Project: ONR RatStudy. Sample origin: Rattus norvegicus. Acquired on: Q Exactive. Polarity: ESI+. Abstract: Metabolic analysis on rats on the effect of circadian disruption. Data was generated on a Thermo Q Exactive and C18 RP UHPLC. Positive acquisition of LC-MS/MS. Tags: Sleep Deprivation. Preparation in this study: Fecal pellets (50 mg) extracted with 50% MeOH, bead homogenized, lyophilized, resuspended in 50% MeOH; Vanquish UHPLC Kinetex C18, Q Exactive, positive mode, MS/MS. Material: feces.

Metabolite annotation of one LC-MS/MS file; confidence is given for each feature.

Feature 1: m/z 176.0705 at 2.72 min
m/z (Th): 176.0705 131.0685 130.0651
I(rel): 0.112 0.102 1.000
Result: Ion C10H10NO2+, likely [M+H]+ of C10H9NO2; structure open.
Fragment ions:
130.0651 = C9H8N+ loss of CH2O2
176.0705 = precursor
Ranked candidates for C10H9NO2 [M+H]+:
Indole-3-acetic acid, O=C(O)Cc1c[nH]c2ccccc12, p=0.34
something else, p=0.66

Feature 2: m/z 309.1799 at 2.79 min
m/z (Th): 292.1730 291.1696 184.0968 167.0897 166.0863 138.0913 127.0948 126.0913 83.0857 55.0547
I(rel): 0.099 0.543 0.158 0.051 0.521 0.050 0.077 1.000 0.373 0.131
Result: Formula C16H24N2O4 ([M+H]+), rings plus double bonds: 6. No structure assigned.
Fragment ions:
55.0547 = C4H7+
83.0857 = C6H11+
126.0913 = C7H12NO+
138.0913 = C8H12NO+
166.0863 = C9H12NO2+
184.0968 = C9H14NO3+
291.1696 = C16H23N2O3+ loss of H2O

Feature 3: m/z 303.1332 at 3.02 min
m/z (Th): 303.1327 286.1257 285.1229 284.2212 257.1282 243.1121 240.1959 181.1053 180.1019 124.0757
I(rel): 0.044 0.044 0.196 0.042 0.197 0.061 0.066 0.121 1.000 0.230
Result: The ion is C16H19N2O4+.
Fragment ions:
124.0757 = C7H10NO+
180.1019 = C10H14NO2+
243.1121 = C14H15N2O2+ loss of C2H4O2
257.1282 = C15H17N2O2+ loss of CH2O2
285.1229 = C16H17N2O3+ loss of H2O
303.1327 = precursor

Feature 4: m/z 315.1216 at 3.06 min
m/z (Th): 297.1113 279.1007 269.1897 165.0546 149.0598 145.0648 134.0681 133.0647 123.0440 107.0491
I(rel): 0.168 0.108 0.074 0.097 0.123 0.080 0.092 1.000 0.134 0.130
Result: Ion C18H19O5+, likely [M+H]+ of C18H18O5; structure open.
Fragment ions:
107.0491 = C7H7O+
123.0440 = C7H7O2+
133.0647 = C9H9O+
145.0648 = C10H9O+
149.0598 = C9H9O2+
165.0546 = C9H9O3+
279.1007 = C18H15O3+ loss of 2 H2O
297.1113 = C18H17O4+ loss of H2O
Ranked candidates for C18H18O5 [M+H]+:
5-Hydroxyenterolactone, O=C1OCC(Cc2cccc(O)c2)C1Cc1cc(O)cc(O)c1, p=0.18
6-Hydroxyenterolactone, O=C1OCC(Cc2cccc(O)c2)C1Cc1cc(O)ccc1O, p=0.06
4'-Hydroxyenterolactone, O=C1OCC(Cc2ccc(O)c(O)c2)C1Cc1cccc(O)c1, p=0.06
2-Hydroxyenterolactone, O=C1OCC(Cc2cccc(O)c2)C1Cc1cccc(O)c1O, p=0.04
4-Hydroxyenterolactone, O=C1OCC(Cc2cccc(O)c2)C1Cc1ccc(O)c(O)c1, p=0.03
something else, p=0.63

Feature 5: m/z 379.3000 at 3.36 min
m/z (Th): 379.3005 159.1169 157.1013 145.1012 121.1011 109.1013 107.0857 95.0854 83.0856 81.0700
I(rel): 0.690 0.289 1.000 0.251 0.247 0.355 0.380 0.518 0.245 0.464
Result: The ion is C27H39O+. Likely class: Steroids and steroid derivatives.
Fragment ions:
81.0700 = C6H9+
83.0856 = C6H11+
95.0854 = C7H11+
107.0857 = C8H11+
109.1013 = C8H13+
121.1011 = C9H13+
145.1012 = C11H13+
157.1013 = C12H13+
159.1169 = C12H15+
379.3005 = precursor

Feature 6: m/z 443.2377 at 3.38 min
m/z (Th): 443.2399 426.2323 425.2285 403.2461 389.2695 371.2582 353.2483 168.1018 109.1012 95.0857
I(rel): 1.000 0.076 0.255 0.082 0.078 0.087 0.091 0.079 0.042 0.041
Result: Ion C24H36NaO6+, likely [M+Na]+ of C24H36O6; structure open.
Fragment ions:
95.0857 = C7H11+
109.1012 = C8H13+
425.2285 = C24H34NaO5+ loss of H2O
443.2399 = precursor

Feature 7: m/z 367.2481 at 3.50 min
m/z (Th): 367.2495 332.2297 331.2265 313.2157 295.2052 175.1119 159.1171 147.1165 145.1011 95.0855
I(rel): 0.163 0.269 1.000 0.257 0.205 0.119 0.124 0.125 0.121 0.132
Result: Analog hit: aphidicolin | CC1(CO)C(O)CCC2(C)C1CCC1CC3CC12CCC3(O)CO | [M+H-H2O]+ | delta +46.0055 | +CH2O2. Ion formula C21H35O5+. Treat the relationship as a lead only.
Fragment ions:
95.0855 = C7H11+
145.1011 = C11H13+
147.1165 = C11H15+
159.1171 = C12H15+
175.1119 = C12H15O+
313.2157 = C21H29O2+ loss of 3 H2O
331.2265 = C21H31O3+ loss of 2 H2O
367.2495 = precursor

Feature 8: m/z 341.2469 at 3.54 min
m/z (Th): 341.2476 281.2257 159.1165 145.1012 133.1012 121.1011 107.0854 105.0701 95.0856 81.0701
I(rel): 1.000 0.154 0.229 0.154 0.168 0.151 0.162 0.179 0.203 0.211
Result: The ion is C23H33O2+.
Fragment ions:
81.0701 = C6H9+
95.0856 = C7H11+
105.0701 = C8H9+
107.0854 = C8H11+
121.1011 = C9H13+
133.1012 = C10H13+
145.1012 = C11H13+
159.1165 = C12H15+
281.2257 = C21H29+ loss of C2H4O2
341.2476 = precursor

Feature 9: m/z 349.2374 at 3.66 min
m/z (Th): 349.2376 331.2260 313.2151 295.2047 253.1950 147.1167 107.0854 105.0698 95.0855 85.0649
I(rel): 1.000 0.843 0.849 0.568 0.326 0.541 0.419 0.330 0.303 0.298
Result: Level 3: related to the [M+H]+ ion of Alfaxalone, CC(=O)C1CCC2C3CCC4CC(O)CCC4(C)C3C(=O)CC12C, with +O (+15.9949 Da). That gives C21H32O4 ([M+H]+). The scaffold is a hypothesis.
Fragment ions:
85.0649 = C5H9O+
95.0855 = C7H11+
105.0698 = C8H9+
107.0854 = C8H11+
147.1167 = C11H15+
295.2047 = C21H27O+ loss of 3 H2O
313.2151 = C21H29O2+ loss of 2 H2O
331.2260 = C21H31O3+ loss of H2O
349.2376 = precursor

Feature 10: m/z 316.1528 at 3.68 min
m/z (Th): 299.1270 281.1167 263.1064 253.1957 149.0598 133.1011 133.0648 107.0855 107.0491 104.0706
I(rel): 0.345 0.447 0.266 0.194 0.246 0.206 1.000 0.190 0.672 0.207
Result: The ion is C18H22NO4+.
Fragment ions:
107.0491 = C7H7O+
107.0855 = C8H11+
133.0648 = C9H9O+
133.1011 = C10H13+
149.0598 = C9H9O2+
263.1064 = C18H15O2+ loss of 2 H2O + NH3
281.1167 = C18H17O3+ loss of H2O + NH3
299.1270 = C18H19O4+ loss of NH3

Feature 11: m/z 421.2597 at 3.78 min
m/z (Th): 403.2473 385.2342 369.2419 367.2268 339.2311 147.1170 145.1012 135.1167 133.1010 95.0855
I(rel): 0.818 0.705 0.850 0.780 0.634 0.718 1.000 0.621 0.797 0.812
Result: The ion is C24H37O6+.
Fragment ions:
95.0855 = C7H11+
133.1010 = C10H13+
135.1167 = C10H15+
145.1012 = C11H13+
147.1170 = C11H15+
339.2311 = C23H31O2+ loss of CH6O4
367.2268 = C24H31O3+ loss of 3 H2O
403.2473 = C24H35O5+ loss of H2O

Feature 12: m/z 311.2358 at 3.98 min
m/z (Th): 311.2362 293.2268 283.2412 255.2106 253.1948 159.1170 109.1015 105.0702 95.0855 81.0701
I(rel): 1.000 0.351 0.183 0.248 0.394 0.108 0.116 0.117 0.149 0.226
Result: Ion formula probably C22H31O+.
Fragment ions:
81.0701 = C6H9+
95.0855 = C7H11+
105.0702 = C8H9+
109.1015 = C8H13+
159.1170 = C12H15+
253.1948 = C19H25+ loss of C3H6O
255.2106 = C19H27+ loss of C3H4O
283.2412 = C21H31+ loss of CO
293.2268 = C22H29+ loss of H2O
311.2362 = precursor
Ranked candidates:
CC(C=O)C1CCC2C3=CC=C4CC(O)CCC4(C)C3CCC21C as [M+H-H2O]+, p=0.29
CC(C=O)C1CCC2C3C(O)C=C4CC(O)CCC4(C)C3CCC12C as [M+H-2H2O]+, p=0.06
CC(C(=O)O)C1CCC2C3CCC4=CCC=CC4(C)C3CCC12C as [M+H-H2O]+, p=0.06
something else, p=0.59

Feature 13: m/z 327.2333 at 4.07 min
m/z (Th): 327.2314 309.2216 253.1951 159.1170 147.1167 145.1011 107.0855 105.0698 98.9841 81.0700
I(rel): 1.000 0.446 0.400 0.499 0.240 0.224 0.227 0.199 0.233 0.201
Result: The ion is C22H31O2+.
Fragment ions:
81.0700 = C6H9+
105.0698 = C8H9+
107.0855 = C8H11+
145.1011 = C11H13+
147.1167 = C11H15+
159.1170 = C12H15+
253.1951 = C19H25+ loss of C3H6O2
309.2216 = C22H29O+ loss of H2O
327.2314 = precursor

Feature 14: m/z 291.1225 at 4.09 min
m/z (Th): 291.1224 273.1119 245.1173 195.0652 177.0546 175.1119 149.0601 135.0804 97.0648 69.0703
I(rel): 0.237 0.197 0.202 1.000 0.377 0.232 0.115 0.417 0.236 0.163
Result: Ion C16H19O5+, likely [M+H]+ of C16H18O5; structure open.
Fragment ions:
69.0703 = C5H9+
97.0648 = C6H9O+
135.0804 = C9H11O+
149.0601 = C9H9O2+
175.1119 = C12H15O+
177.0546 = C10H9O3+
195.0652 = C10H11O4+ loss of C6H8O
245.1173 = C15H17O3+ loss of CH2O2
273.1119 = C16H17O4+ loss of H2O
291.1224 = precursor

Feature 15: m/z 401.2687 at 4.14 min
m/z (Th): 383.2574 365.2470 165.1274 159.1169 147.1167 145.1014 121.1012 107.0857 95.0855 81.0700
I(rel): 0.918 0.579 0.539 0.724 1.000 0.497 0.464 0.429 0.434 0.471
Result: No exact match. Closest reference: 9-acetyl-17-hydroxy-10,14-dimethyl-20-oxahexacyclo[11.9.0.0<2,10>.0<4,9>.0<14, 19>.0<19,21>]docosane, CC(=O)C12CCCCC1CC1C3CC4OC45CC(O)CCC5(C)C3CCC12C ([M+H]+ 387.2894), shifted by +13.9793 (+O -H2). Likely C25H36O4, observed as [M+H]+. Treat the relationship as a lead only.
Fragment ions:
81.0700 = C6H9+
95.0855 = C7H11+
107.0857 = C8H11+
121.1012 = C9H13+
145.1014 = C11H13+
147.1167 = C11H15+
159.1169 = C12H15+
365.2470 = C25H33O2+ loss of 2 H2O
383.2574 = C25H35O3+ loss of H2O

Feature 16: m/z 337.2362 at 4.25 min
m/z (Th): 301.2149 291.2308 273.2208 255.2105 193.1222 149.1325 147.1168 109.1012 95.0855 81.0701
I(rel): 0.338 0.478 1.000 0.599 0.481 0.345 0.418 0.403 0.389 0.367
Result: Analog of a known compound (C=CC1(C)CC(O)C2(CCC3C(C)(C(=O)O)CCCC3(C)C2=O)C1); mass difference +2.0157, +H2. Ion C20H33O4+, neutral C20H32O4. The link is tentative.
Fragment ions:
109.1012 = C8H13+
147.1168 = C11H15+
149.1325 = C11H17+
193.1222 = C12H17O2+
255.2105 = C19H27+ loss of CH6O4
273.2208 = C19H29O+ loss of CH2O2 + H2O
291.2308 = C19H31O2+ loss of CH2O2
301.2149 = C20H29O2+ loss of 2 H2O

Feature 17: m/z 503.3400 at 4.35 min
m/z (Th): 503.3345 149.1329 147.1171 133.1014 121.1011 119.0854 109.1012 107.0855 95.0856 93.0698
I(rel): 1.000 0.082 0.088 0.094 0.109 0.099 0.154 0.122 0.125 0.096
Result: The ion is C30H47O6+.
Fragment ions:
93.0698 = C7H9+
95.0856 = C7H11+
107.0855 = C8H11+
109.1012 = C8H13+
119.0854 = C9H11+
121.1011 = C9H13+
133.1014 = C10H13+
147.1171 = C11H15+
149.1329 = C11H17+
503.3345 = precursor

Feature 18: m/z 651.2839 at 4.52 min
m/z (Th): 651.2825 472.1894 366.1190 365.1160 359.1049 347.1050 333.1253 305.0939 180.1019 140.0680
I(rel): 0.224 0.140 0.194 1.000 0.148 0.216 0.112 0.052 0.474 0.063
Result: No confident match or formula.

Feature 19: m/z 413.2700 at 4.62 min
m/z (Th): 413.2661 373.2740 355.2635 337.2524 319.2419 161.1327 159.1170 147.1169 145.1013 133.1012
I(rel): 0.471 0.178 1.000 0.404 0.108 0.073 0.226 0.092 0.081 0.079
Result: The ion is best explained as C26H37O4+.
Fragment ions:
133.1012 = C10H13+
145.1013 = C11H13+
147.1169 = C11H15+
159.1170 = C12H15+
161.1327 = C12H17+
319.2419 = C24H31+ loss of C2H6O4
337.2524 = C24H33O+ loss of C2H4O3
355.2635 = C24H35O2+ loss of C2H2O2
413.2661 = precursor

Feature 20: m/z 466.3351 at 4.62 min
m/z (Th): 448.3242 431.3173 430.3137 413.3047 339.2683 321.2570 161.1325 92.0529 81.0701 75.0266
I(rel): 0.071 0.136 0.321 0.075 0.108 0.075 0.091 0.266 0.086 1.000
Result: Ion C27H48NO3S+, likely [M+H]+ of C27H47NO3S; structure open. Likely class: Steroids and steroid derivatives.
Fragment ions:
75.0266 = C3H7S+
81.0701 = C6H9+
92.0529 = C3H10NS+
161.1325 = C12H17+
321.2570 = C24H33+
339.2683 = C24H35O+
430.3137 = C27H44NOS+ loss of 2 H2O
448.3242 = C27H46NO2S+ loss of H2O
Ranked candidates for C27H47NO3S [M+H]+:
CSCCNC(=O)CCC(C)C1CCC2C3CCC4CC(O)CCC4(C)C3CC(O)C12C, p=0.16
CSCCNC(=O)CCC(C)C1CCC2C3C(O)CC4CC(O)CCC4(C)C3CCC12C, p=0.11
CSCCNC(=O)CCC(C)C1CCC2C3CC(O)C4CC(O)CCC4(C)C3CCC12C (in silico), p=0.03
something else, p=0.70

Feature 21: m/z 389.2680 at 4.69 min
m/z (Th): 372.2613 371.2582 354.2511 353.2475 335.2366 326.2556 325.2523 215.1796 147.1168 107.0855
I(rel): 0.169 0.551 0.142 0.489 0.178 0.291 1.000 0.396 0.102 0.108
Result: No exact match. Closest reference: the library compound, CC(C=CC(=O)O)C1CCC2C3CCC4CC(O)CCC4(C)C3CC(O)C12C ([M+H-H2O]+ 373.2737), shifted by +15.9949 (+O). Ion formula C24H37O4+. Treat the relationship as a lead only.
Fragment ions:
107.0855 = C8H11+
147.1168 = C11H15+
215.1796 = C16H23+
325.2523 = C23H33O+ loss of CH2O2 + H2O
335.2366 = C24H31O+ loss of 3 H2O
353.2475 = C24H33O2+ loss of 2 H2O
371.2582 = C24H35O3+ loss of H2O

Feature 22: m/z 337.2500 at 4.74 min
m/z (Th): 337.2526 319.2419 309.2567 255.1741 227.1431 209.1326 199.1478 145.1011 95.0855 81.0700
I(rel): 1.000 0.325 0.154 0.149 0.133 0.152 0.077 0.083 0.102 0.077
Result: The ion is C24H33O+.
Fragment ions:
81.0700 = C6H9+
95.0855 = C7H11+
145.1011 = C11H13+
199.1478 = C15H19+
209.1326 = C16H17+
227.1431 = C16H19O+
255.1741 = C18H23O+ loss of C6H10
309.2567 = C23H33+ loss of CO
319.2419 = C24H31+ loss of H2O
337.2526 = precursor

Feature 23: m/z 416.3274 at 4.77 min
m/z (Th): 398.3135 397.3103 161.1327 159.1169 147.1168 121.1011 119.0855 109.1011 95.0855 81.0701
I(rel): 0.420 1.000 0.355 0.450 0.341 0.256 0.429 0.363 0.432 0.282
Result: Best formula C25H41N3O2 as [M+H]+; not identified further.
Fragment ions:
81.0701 = C6H9+
95.0855 = C7H11+
109.1011 = C8H13+
119.0855 = C9H11+
121.1011 = C9H13+
147.1168 = C11H15+
159.1169 = C12H15+
161.1327 = C12H17+
397.3103 = C25H39N3O+•

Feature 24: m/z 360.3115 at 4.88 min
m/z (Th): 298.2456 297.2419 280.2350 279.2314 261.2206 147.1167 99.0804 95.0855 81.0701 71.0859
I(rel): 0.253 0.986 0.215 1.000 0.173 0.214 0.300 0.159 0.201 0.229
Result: Ion C20H42NO4+, likely [M+NH4]+ of C20H38O4; structure open. Likely class: Fatty Acyls.
Fragment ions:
71.0859 = C5H11+
81.0701 = C6H9+
95.0855 = C7H11+
99.0804 = C6H11O+
147.1167 = C11H15+
261.2206 = C18H29O+ loss of C2H13NO3
279.2314 = C18H31O2+ loss of C2H11NO2
297.2419 = C18H33O3+ loss of C2H9NO

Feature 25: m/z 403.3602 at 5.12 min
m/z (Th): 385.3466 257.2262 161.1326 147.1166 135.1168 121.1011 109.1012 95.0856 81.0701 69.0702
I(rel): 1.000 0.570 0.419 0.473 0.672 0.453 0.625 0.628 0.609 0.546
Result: The ion is C27H47O2+. Likely class: Steroids and steroid derivatives.
Fragment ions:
69.0702 = C5H9+
81.0701 = C6H9+
95.0856 = C7H11+
109.1012 = C8H13+
121.1011 = C9H13+
135.1168 = C10H15+
147.1166 = C11H15+
161.1326 = C12H17+
257.2262 = C19H29+
385.3466 = C27H45O+ loss of H2O

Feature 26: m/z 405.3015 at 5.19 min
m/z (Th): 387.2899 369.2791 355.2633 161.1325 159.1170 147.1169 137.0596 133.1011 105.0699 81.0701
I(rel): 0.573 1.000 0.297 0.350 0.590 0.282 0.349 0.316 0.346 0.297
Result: Level 3: C25H40O4 | [M+H]+ | C(C)(CCC(=O)OC)C1CCC2C3CC(=O)C4CC(O)CCC4(C)C3CCC12C or isomer.
Fragment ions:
81.0701 = C6H9+
105.0699 = C8H9+
133.1011 = C10H13+
147.1169 = C11H15+
159.1170 = C12H15+
161.1325 = C12H17+
355.2633 = C24H35O2+ loss of CH6O2
369.2791 = C25H37O2+ loss of 2 H2O
387.2899 = C25H39O3+ loss of H2O

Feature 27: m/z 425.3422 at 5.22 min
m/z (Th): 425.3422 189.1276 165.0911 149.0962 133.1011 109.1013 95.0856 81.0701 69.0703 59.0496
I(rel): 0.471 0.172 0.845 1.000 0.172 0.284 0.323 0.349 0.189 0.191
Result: The ion is C29H45O2+. Likely class: Prenol lipids.
Fragment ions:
59.0496 = C3H7O+
69.0703 = C5H9+
81.0701 = C6H9+
95.0856 = C7H11+
109.1013 = C8H13+
133.1011 = C10H13+
149.0962 = C10H13O+
165.0911 = C10H13O2+
189.1276 = C13H17O+
425.3422 = precursor

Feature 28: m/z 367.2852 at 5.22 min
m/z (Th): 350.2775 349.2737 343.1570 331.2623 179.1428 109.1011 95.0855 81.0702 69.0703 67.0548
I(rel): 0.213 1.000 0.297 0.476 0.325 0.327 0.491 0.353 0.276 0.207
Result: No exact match. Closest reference: FA 18:1;O2 ([M+H-H2O]+ 297.2424), shifted by +70.0419 (+C4H6O). That gives C22H39O4+. The link is tentative.
Fragment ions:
67.0548 = C5H7+
69.0703 = C5H9+
81.0702 = C6H9+
95.0855 = C7H11+
109.1011 = C8H13+
179.1428 = C12H19O+
331.2623 = C22H35O2+ loss of 2 H2O
349.2737 = C22H37O3+ loss of H2O

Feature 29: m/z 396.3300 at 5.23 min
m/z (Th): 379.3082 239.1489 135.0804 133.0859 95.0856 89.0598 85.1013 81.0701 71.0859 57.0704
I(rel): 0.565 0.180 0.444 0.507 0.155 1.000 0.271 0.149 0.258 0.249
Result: Ion C20H46NO6+, likely [M+NH4]+ of C20H42O6; structure open.
Fragment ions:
57.0704 = C4H9+
71.0859 = C5H11+
81.0701 = C6H9+
85.1013 = C6H13+
89.0598 = C4H9O2+
95.0856 = C7H11+
133.0859 = C6H13O3+
135.0804 = C9H11O+
239.1489 = C10H23O6+
Ranked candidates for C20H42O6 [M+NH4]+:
2-[2-[2-[2-(2-decoxyethoxy)ethoxy]ethoxy]ethoxy]ethanol, CCCCCCCCCCOCCOCCOCCOCCOCCO, p=0.52
CCCCC(C)CCCCOCCOCCOCCOCCOCCO, p=0.06
CCCCCCC(C)CCOCCOCCOCCOCCOCCO, p=0.05
CC(C)CCCCCCCOCCOCCOCCOCCOCCO, p=0.04
CCCCCC(C)CCCOCCOCCOCCOCCOCCO, p=0.04
something else, p=0.29

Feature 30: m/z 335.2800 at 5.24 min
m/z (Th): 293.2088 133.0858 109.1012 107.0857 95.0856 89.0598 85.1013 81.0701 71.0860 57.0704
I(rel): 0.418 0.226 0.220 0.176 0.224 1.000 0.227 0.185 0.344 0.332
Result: Ion C18H39O5+, likely [M+H]+ of C18H38O5; structure open. Likely class: Organooxygen compounds.
Fragment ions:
57.0704 = C4H9+
71.0860 = C5H11+
81.0701 = C6H9+
85.1013 = C6H13+
95.0856 = C7H11+
107.0857 = C8H11+
109.1012 = C8H13+
Ranked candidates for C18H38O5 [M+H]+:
2-[2-[2-(2-decoxyethoxy)ethoxy]ethoxy]ethanol, CCCCCCCCCCOCCOCCOCCOCCO, p=0.49
something else, p=0.51

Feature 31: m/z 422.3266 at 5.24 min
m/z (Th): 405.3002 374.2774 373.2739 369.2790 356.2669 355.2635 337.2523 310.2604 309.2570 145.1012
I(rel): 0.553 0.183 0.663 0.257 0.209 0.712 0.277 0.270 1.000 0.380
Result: The ion is C25H44NO4+. Likely class: Steroids and steroid derivatives.
Fragment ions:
145.1012 = C11H13+
309.2570 = C23H33+
337.2523 = C24H33O+ loss of CH11NO3
355.2635 = C24H35O2+ loss of CH9NO2
369.2790 = C25H37O2+ loss of 2 H2O + NH3
373.2739 = C24H37O3+ loss of CH7NO
405.3002 = C25H41O4+ loss of NH3

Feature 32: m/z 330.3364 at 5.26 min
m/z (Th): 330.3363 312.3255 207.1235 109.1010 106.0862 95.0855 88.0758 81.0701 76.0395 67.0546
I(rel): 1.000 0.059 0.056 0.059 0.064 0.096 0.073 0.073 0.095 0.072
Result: The ion is C20H44NO2+.
Fragment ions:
67.0546 = C5H7+
81.0701 = C6H9+
95.0855 = C7H11+
109.1010 = C8H13+
312.3255 = C20H42NO+ loss of H2O
330.3363 = precursor

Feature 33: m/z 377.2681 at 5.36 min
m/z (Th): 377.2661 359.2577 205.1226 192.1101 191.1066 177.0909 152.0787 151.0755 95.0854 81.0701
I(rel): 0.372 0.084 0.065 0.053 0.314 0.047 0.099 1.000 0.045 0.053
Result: The ion is C23H37O4+. Likely class: Benzopyrans.
Fragment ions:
81.0701 = C6H9+
95.0854 = C7H11+
151.0755 = C9H11O2+
177.0909 = C11H13O2+
191.1066 = C12H15O2+
205.1226 = C13H17O2+
359.2577 = C23H35O3+ loss of H2O
377.2661 = precursor

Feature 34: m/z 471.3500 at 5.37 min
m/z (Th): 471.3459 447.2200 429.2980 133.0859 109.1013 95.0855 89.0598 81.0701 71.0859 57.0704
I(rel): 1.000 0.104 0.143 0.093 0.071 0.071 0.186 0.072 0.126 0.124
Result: The ion is C30H47O4+.
Fragment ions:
57.0704 = C4H9+
71.0859 = C5H11+
81.0701 = C6H9+
95.0855 = C7H11+
109.1013 = C8H13+
429.2980 = C27H41O4+ loss of C3H6
471.3459 = precursor
Ranked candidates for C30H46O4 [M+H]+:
enoxolone, CC1(C(=O)O)CCC2(C)CCC3(C)C(=CC(=O)C4C5(C)CCC(O)C(C)(C)C5CCC43C)C2C1, p=0.11
Koetjapic acid, C=C(C)C1CCC2(C)C(CC=C3C4CC(C)(C(=O)O)CCC4(C)CCC32C)C1(C)CCC(=O)O, p=0.09
C=C(C)C1CCC2(C(=O)O)CCC3(C)C(CCC4C(C)(CCC(=O)O)C(C(=C)C)CCC43C)C12, p=0.06
something else, p=0.74

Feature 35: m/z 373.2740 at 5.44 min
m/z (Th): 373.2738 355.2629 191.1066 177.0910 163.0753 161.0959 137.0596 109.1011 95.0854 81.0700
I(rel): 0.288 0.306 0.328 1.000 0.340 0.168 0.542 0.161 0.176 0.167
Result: The ion is C24H37O3+.
Fragment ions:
81.0700 = C6H9+
95.0854 = C7H11+
109.1011 = C8H13+
137.0596 = C8H9O2+
161.0959 = C11H13O+
163.0753 = C10H11O2+
177.0910 = C11H13O2+
191.1066 = C12H15O2+
355.2629 = C24H35O2+ loss of H2O
373.2738 = precursor

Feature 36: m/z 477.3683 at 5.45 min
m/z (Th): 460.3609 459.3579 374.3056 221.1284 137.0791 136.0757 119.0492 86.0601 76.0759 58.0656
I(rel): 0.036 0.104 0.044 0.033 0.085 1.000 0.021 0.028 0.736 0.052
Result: Ion C28H49N2O4+, likely [M+H]+ of C28H48N2O4; structure open. Likely class: Carboxylic acids and derivatives.
Fragment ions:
58.0656 = C3H8N+
76.0759 = C3H10NO+
136.0757 = C8H10NO+
374.3056 = C24H40NO2+
459.3579 = C28H47N2O3+ loss of H2O

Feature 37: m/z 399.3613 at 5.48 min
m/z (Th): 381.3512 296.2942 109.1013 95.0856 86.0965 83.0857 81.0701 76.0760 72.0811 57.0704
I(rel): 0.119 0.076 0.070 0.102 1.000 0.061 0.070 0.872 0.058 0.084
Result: Ion C23H47N2O3+, likely [M+H]+ of C23H46N2O3; structure open.
Fragment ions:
57.0704 = C4H9+
72.0811 = C4H10N+
76.0760 = C3H10NO+
81.0701 = C6H9+
83.0857 = C6H11+
86.0965 = C5H12N+
95.0856 = C7H11+
109.1013 = C8H13+
296.2942 = C19H38NO+

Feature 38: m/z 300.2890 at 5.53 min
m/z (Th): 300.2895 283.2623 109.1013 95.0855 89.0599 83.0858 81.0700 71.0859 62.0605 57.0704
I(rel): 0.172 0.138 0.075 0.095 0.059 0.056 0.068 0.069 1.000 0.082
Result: Putatively Palmitoylethanolamide (C18H37NO2, [M+H]+): CCCCCCCCCCCCCCCC(=O)NCCO Chain isomers are possible. Compound class: Organic acids and derivatives > Carboximidic acids and derivatives.
Fragment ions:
57.0704 = C4H9+
62.0605 = C2H8NO+
71.0859 = C5H11+
81.0700 = C6H9+
83.0858 = C6H11+
95.0855 = C7H11+
109.1013 = C8H13+
283.2623 = C18H35O2+ loss of NH3
300.2895 = precursor
